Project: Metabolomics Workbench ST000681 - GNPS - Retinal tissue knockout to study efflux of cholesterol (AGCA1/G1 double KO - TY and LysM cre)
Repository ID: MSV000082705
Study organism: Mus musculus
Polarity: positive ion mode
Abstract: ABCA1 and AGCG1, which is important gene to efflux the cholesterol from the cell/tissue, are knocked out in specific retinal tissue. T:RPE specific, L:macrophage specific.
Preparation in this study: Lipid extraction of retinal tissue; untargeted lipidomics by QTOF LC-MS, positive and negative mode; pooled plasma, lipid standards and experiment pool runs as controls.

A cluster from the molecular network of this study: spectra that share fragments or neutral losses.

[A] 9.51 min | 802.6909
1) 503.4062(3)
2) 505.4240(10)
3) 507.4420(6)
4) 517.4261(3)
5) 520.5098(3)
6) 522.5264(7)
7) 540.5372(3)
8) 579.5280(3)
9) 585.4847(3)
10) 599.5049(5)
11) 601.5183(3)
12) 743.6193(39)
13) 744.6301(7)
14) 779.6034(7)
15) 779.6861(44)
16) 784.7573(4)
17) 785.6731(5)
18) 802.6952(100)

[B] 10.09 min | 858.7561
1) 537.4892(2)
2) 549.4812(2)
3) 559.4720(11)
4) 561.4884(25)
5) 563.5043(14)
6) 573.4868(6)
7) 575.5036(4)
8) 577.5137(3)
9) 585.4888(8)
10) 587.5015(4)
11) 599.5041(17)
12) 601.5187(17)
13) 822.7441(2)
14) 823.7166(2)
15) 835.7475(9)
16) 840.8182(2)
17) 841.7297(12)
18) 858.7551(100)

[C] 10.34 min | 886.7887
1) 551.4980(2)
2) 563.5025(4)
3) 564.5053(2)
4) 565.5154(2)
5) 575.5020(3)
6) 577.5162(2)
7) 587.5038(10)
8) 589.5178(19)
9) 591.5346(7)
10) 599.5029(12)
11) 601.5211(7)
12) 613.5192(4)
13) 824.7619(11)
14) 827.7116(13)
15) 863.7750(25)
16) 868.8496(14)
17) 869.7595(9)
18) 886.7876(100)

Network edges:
C - A: 84.0978 (+C6H12)
C - B: 28.0326 (+C2H4)

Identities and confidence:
A: Lipid: TG 47:4 (C50H88O6, [M+NH4]+).
C: [M+NH4]+ of TG 53:4, C56H100O6 (rule-based lipid annotation). Only the total of carbons and double bonds is known.
B: Assigned ions: 599.5041 C39H67O4+, 561.4884 C36H65O4+. triacylglycerol; TG 51:4; C54H96O6; [M+NH4]+. Sum composition; the individual chains are not resolved.
